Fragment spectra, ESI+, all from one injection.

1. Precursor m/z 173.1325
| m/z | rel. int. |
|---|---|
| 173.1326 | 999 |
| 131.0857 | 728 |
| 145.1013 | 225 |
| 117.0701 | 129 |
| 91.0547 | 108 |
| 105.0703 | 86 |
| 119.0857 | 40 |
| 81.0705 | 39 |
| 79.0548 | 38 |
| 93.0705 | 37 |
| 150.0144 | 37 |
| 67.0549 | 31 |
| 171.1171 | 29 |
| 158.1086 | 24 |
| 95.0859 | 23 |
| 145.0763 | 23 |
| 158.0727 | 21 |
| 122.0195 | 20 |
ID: The ion is C13H17+. It comes off at 506 s.
Assigned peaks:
  67.0549 C5H7+
  79.0548 C6H7+
  81.0705 C6H9+
  91.0547 C7H7+
  93.0705 C7H9+
  105.0703 C8H9+
  117.0701 C9H9+
  119.0857 C9H11+
  131.0857 C10H11+
  145.1013 C11H13+
  173.1326 C13H17+ precursor

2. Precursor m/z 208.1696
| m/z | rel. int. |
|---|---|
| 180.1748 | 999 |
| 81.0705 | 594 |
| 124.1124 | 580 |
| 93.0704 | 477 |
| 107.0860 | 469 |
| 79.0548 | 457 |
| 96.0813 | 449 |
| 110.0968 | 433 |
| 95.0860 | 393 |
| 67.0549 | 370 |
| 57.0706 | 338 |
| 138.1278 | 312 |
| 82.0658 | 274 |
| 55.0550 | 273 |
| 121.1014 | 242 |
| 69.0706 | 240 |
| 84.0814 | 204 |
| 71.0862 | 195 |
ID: The ion is C13H22NO+. It comes off at 508 s.
Assigned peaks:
  55.0550 C4H7+
  57.0706 C4H9+
  67.0549 C5H7+
  69.0706 C5H9+
  71.0862 C5H11+
  79.0548 C6H7+
  81.0705 C6H9+
  82.0658 C5H8N+
  84.0814 C5H10N+
  93.0704 C7H9+
  95.0860 C7H11+
  96.0813 C6H10N+
  107.0860 C8H11+
  110.0968 C7H12N+
  121.1014 C9H13+
  124.1124 C8H14N+
  138.1278 C9H16N+
  180.1748 C12H22N+

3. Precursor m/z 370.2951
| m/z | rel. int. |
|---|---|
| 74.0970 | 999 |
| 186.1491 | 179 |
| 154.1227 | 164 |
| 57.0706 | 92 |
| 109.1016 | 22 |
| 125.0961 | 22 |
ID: Best ion formula, uncertain: C21H40NO4+. It comes off at 508 s.
Assigned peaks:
  57.0706 C4H9+
  74.0970 C4H12N+
  154.1227 C9H16NO+
  186.1491 C10H20NO2+

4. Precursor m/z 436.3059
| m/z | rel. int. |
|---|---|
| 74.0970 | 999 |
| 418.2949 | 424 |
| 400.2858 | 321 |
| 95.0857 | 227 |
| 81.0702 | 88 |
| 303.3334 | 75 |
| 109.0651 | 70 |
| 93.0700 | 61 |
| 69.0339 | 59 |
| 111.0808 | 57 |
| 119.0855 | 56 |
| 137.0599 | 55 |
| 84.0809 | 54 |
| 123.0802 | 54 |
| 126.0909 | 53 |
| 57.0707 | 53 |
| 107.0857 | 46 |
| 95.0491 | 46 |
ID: The ion is C25H42NO5+. It comes off at 516 s.
Assigned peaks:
  57.0707 C4H9+
  69.0339 C4H5O+
  74.0970 C4H12N+
  81.0702 C6H9+
  84.0809 C5H10N+
  93.0700 C7H9+
  95.0491 C6H7O+
  95.0857 C7H11+
  107.0857 C8H11+
  109.0651 C7H9O+
  111.0808 C7H11O+
  119.0855 C9H11+
  123.0802 C8H11O+
  126.0909 C7H12NO+
  137.0599 C8H9O2+
  400.2858 C25H38NO3+

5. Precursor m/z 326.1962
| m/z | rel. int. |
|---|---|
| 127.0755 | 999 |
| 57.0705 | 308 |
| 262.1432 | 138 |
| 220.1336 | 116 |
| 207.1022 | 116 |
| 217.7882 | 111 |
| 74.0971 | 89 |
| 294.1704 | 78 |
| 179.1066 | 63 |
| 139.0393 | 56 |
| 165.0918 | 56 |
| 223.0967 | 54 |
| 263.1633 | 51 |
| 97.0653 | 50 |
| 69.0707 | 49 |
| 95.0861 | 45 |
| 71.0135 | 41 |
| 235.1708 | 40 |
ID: The ion is C17H28NO5+. It comes off at 517 s.
Assigned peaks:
  57.0705 C4H9+
  69.0707 C5H9+
  71.0135 C3H3O2+
  74.0971 C4H12N+
  95.0861 C7H11+
  97.0653 C6H9O+
  127.0755 C7H11O2+
  139.0393 C7H7O3+
  165.0918 C10H13O2+
  179.1066 C11H15O2+
  207.1022 C12H15O3+
  220.1336 C13H18NO2+
  223.0967 C12H15O4+
  294.1704 C16H24NO4+
Possible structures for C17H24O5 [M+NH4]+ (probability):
  CC(C)=CCC(=O)C1(O)C(O)=C(C(=O)CC(C)C)C(=O)C1C, p=7%
  CC(=O)C1(O)C(O)=C(C(=O)CC(C)C)C(=O)C1CC=C(C)C, p=6%
  none of these, p=87%

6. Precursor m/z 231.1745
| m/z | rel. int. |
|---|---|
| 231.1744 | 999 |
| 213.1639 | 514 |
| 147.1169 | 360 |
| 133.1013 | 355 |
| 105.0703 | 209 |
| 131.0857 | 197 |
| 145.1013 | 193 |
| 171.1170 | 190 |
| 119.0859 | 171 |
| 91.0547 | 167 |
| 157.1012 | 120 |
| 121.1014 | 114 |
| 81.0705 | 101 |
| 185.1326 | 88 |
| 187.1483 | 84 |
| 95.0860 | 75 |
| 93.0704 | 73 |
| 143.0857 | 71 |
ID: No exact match. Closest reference: 5-hydroxyculmorin, CC1(C)C(O)CCC2(C)C3C(O)CC2(C)C(O)C31 ([M+H-2H2O]+ 219.1743), shifted by +12.0000 (+C). (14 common, 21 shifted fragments) That gives C16H23O+. The scaffold is a hypothesis. It comes off at 519 s.
Assigned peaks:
  81.0705 C6H9+
  91.0547 C7H7+
  93.0704 C7H9+
  95.0860 C7H11+
  105.0703 C8H9+
  119.0859 C9H11+
  121.1014 C9H13+
  131.0857 C10H11+
  133.1013 C10H13+
  143.0857 C11H11+
  145.1013 C11H13+
  147.1169 C11H15+
  157.1012 C12H13+
  171.1170 C13H15+
  185.1326 C14H17+
  187.1483 C14H19+
  213.1639 C16H21+
  231.1744 C16H23O+ precursor

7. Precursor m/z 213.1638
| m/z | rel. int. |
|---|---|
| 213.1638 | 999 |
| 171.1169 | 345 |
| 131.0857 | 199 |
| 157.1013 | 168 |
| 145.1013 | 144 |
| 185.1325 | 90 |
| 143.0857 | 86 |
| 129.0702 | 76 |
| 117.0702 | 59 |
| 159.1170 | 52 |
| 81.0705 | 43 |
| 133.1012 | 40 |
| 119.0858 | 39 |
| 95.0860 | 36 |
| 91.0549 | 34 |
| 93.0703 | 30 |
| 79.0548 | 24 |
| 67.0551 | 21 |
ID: The ion is C16H21+. It comes off at 519 s.
Assigned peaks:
  67.0551 C5H7+
  79.0548 C6H7+
  81.0705 C6H9+
  91.0549 C7H7+
  93.0703 C7H9+
  95.0860 C7H11+
  117.0702 C9H9+
  119.0858 C9H11+
  129.0702 C10H9+
  131.0857 C10H11+
  133.1012 C10H13+
  143.0857 C11H11+
  145.1013 C11H13+
  157.1013 C12H13+
  159.1170 C12H15+
  171.1169 C13H15+
  185.1325 C14H17+
  213.1638 C16H21+ precursor

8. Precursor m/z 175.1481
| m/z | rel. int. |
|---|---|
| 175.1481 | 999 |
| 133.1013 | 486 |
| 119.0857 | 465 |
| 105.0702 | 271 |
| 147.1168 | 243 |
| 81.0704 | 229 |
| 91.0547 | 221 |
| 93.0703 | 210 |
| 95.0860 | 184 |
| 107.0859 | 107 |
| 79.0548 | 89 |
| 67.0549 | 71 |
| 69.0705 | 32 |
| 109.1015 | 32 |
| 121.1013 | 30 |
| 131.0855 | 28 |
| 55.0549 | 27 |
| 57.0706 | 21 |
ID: The ion is C13H19+. May be an in-source fragment. It comes off at 522 s.
Assigned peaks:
  55.0549 C4H7+
  57.0706 C4H9+
  67.0549 C5H7+
  69.0705 C5H9+
  79.0548 C6H7+
  81.0704 C6H9+
  91.0547 C7H7+
  93.0703 C7H9+
  95.0860 C7H11+
  105.0702 C8H9+
  107.0859 C8H11+
  109.1015 C8H13+
  119.0857 C9H11+
  121.1013 C9H13+
  131.0855 C10H11+
  133.1013 C10H13+
  147.1168 C11H15+
  175.1481 C13H19+ precursor

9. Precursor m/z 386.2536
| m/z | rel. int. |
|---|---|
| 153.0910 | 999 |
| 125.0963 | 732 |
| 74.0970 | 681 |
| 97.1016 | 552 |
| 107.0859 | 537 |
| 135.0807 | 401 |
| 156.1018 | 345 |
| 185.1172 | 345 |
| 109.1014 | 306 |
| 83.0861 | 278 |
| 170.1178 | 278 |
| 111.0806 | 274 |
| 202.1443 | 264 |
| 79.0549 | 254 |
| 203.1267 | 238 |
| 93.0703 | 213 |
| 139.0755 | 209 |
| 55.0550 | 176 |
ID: The ion is C20H36NO6+. It comes off at 522 s.
Assigned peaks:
  55.0550 C4H7+
  74.0970 C4H12N+
  79.0549 C6H7+
  83.0861 C6H11+
  93.0703 C7H9+
  97.1016 C7H13+
  107.0859 C8H11+
  109.1014 C8H13+
  111.0806 C7H11O+
  125.0963 C8H13O+
  135.0807 C9H11O+
  139.0755 C8H11O2+
  153.0910 C9H13O2+
  156.1018 C8H14NO2+
  170.1178 C9H16NO2+
  185.1172 C10H17O3+
  202.1443 C10H20NO3+

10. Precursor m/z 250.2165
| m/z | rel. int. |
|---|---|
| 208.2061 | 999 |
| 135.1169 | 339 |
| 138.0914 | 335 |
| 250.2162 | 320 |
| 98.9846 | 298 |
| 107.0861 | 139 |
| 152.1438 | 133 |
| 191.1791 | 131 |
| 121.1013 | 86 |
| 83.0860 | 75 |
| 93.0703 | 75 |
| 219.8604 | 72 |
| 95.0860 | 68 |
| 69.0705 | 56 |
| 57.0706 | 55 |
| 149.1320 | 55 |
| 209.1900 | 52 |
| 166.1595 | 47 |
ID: The ion is C16H28NO+. It comes off at 523 s.
Assigned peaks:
  57.0706 C4H9+
  69.0705 C5H9+
  83.0860 C6H11+
  93.0703 C7H9+
  95.0860 C7H11+
  107.0861 C8H11+
  121.1013 C9H13+
  135.1169 C10H15+
  138.0914 C8H12NO+
  149.1320 C11H17+
  152.1438 C10H18N+
  166.1595 C11H20N+
  191.1791 C14H23+
  208.2061 C14H26N+
  209.1900 C14H25O+
  250.2162 C16H28NO+ precursor

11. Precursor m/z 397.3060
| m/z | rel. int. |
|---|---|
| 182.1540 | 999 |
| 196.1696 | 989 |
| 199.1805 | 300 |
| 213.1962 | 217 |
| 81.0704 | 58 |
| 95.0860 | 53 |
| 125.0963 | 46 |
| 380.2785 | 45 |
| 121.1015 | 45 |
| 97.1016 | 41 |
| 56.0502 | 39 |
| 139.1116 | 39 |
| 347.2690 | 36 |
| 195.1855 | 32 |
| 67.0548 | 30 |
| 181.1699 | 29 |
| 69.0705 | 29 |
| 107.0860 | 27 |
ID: C22H41N2O4+; most likely C22H40N2O4 as [M+H]+. No structure assigned. It comes off at 524 s.
Assigned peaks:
  81.0704 C6H9+
  95.0860 C7H11+
  97.1016 C7H13+
  121.1015 C9H13+
  125.0963 C8H13O+
  182.1540 C11H20NO+
  196.1696 C12H22NO+
  199.1805 C11H23N2O+
  213.1962 C12H25N2O+

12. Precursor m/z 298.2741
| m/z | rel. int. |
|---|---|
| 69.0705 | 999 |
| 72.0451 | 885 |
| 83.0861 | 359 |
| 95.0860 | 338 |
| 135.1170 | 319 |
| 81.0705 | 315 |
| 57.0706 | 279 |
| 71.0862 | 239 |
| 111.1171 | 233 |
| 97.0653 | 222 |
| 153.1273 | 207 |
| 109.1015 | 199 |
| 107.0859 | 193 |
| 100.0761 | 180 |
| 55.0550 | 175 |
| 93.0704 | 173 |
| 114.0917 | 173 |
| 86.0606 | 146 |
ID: The ion is C18H36NO2+. It comes off at 528 s.
Assigned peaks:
  55.0550 C4H7+
  57.0706 C4H9+
  69.0705 C5H9+
  71.0862 C5H11+
  81.0705 C6H9+
  83.0861 C6H11+
  93.0704 C7H9+
  95.0860 C7H11+
  97.0653 C6H9O+
  107.0859 C8H11+
  109.1015 C8H13+
  111.1171 C8H15+
  135.1170 C10H15+
  153.1273 C10H17O+

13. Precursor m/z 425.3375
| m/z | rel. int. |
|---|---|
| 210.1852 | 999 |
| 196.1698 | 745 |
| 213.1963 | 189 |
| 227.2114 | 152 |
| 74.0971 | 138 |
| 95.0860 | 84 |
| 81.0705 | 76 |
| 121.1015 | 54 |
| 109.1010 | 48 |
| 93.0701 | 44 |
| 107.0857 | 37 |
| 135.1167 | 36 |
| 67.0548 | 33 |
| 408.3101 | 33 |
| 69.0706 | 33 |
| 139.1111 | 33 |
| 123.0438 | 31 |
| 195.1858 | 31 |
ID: Best ion formula, uncertain: C24H45N2O4+. It comes off at 529 s.
Assigned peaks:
  74.0971 C4H12N+
  81.0705 C6H9+
  93.0701 C7H9+
  95.0860 C7H11+
  109.1010 C8H13+
  121.1015 C9H13+
  196.1698 C12H22NO+
  210.1852 C13H24NO+
  213.1963 C12H25N2O+

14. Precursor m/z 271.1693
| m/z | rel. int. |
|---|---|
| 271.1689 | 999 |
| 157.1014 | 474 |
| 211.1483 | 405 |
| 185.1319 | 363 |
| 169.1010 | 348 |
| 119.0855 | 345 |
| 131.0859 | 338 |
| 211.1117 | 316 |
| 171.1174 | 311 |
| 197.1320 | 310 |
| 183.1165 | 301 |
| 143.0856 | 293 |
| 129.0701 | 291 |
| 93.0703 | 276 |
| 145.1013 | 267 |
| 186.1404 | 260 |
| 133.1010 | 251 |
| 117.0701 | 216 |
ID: The ion is C18H23O2+. It comes off at 529 s.
Assigned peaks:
  93.0703 C7H9+
  117.0701 C9H9+
  119.0855 C9H11+
  129.0701 C10H9+
  131.0859 C10H11+
  133.1010 C10H13+
  143.0856 C11H11+
  145.1013 C11H13+
  157.1014 C12H13+
  169.1010 C13H13+
  171.1174 C13H15+
  183.1165 C14H15+
  186.1404 C14H18+•
  211.1117 C15H15O+
  211.1483 C16H19+
  271.1689 C18H23O2+ precursor

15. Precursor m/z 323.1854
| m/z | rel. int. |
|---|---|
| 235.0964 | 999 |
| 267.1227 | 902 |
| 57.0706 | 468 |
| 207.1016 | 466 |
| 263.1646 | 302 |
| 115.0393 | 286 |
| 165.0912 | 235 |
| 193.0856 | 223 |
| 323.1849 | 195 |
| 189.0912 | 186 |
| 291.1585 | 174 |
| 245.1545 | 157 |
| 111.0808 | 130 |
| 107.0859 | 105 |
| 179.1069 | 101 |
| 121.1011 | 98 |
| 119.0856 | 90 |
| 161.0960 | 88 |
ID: The ion is C18H27O5+. It comes off at 531 s.
Assigned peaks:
  57.0706 C4H9+
  107.0859 C8H11+
  111.0808 C7H11O+
  115.0393 C5H7O3+
  119.0856 C9H11+
  121.1011 C9H13+
  161.0960 C11H13O+
  165.0912 C10H13O2+
  179.1069 C11H15O2+
  189.0912 C12H13O2+
  193.0856 C11H13O3+
  207.1016 C12H15O3+
  235.0964 C13H15O4+
  245.1545 C16H21O2+
  263.1646 C16H23O3+
  267.1227 C14H19O5+
  323.1849 C18H27O5+ precursor

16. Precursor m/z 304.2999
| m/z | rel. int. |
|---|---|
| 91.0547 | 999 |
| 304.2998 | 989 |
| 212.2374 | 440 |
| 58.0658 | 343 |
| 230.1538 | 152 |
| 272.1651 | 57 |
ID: The ion is C21H38N+. It comes off at 535 s.
Assigned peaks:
  58.0658 C3H8N+
  91.0547 C7H7+
  212.2374 C14H30N+
  304.2998 C21H38N+ precursor

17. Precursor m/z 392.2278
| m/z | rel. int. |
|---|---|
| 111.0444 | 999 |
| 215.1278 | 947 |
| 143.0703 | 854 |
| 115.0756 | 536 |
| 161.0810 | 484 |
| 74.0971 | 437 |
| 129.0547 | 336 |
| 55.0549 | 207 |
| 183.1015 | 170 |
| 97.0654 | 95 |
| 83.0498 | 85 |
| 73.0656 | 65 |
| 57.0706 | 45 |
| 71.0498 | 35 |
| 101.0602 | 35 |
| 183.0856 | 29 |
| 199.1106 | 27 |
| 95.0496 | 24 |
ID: The ion is C18H34NO8+. It comes off at 539 s.
Assigned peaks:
  55.0549 C4H7+
  57.0706 C4H9+
  73.0656 C4H9O+
  83.0498 C5H7O+
  97.0654 C6H9O+
  111.0444 C6H7O2+
  115.0756 C6H11O2+
  129.0547 C6H9O3+
  143.0703 C7H11O3+
  161.0810 C7H13O4+
  183.1015 C10H15O3+
  215.1278 C11H19O4+

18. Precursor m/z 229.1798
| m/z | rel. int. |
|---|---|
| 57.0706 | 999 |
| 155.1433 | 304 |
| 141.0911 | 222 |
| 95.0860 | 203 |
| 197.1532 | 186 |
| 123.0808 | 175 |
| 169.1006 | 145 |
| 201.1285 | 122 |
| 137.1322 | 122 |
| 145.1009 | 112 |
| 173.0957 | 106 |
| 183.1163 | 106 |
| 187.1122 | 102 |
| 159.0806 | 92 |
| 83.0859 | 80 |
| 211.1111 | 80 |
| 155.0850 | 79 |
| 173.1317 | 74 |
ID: The ion is C13H25O3+. It comes off at 540 s.
Assigned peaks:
  57.0706 C4H9+
  83.0859 C6H11+
  95.0860 C7H11+
  123.0808 C8H11O+
  137.1322 C10H17+
  141.0911 C8H13O2+
  145.1009 C11H13+
  155.1433 C10H19O+
  197.1532 C12H21O2+

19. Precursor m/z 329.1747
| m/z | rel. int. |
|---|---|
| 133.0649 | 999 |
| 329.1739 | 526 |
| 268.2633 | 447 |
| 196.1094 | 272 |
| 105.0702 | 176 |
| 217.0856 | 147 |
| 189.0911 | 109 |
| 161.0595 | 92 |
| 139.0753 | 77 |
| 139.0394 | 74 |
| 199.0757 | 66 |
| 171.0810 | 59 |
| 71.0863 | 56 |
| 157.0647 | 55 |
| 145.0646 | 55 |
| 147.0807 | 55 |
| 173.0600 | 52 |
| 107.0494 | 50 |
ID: C20H25O4+; most likely C20H24O4 as [M+H]+. No structure assigned. It comes off at 546 s.
Assigned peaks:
  71.0863 C5H11+
  105.0702 C8H9+
  107.0494 C7H7O+
  133.0649 C9H9O+
  139.0394 C7H7O3+
  139.0753 C8H11O2+
  145.0646 C10H9O+
  147.0807 C10H11O+
  157.0647 C11H9O+
  161.0595 C10H9O2+
  171.0810 C12H11O+
  173.0600 C11H9O2+
  189.0911 C12H13O2+
  196.1094 C11H16O3+•
  199.0757 C13H11O2+
  217.0856 C13H13O3+
  329.1739 C20H25O4+ precursor

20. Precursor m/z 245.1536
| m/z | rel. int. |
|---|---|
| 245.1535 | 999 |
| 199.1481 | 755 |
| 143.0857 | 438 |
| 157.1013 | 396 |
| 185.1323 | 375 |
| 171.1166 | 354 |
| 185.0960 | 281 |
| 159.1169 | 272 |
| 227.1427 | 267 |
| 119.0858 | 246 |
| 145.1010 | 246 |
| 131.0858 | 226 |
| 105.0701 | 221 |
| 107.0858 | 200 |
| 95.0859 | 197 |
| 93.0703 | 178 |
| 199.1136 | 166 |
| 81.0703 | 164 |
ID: The ion is C16H21O2+. It comes off at 546 s.
Assigned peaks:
  81.0703 C6H9+
  93.0703 C7H9+
  95.0859 C7H11+
  105.0701 C8H9+
  107.0858 C8H11+
  119.0858 C9H11+
  131.0858 C10H11+
  143.0857 C11H11+
  145.1010 C11H13+
  157.1013 C12H13+
  159.1169 C12H15+
  171.1166 C13H15+
  185.0960 C13H13O+
  185.1323 C14H17+
  199.1481 C15H19+
  245.1535 C16H21O2+ precursor

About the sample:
Source given for the study: environmental samples
Acquired on: Q Exactive HF
Preparation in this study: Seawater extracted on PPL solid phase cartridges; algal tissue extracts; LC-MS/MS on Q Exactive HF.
Water position: Benthos
Material: seawater dissolved organic matter
Extract: PPL solid phase extraction
Setting: kelp forest site 1
Data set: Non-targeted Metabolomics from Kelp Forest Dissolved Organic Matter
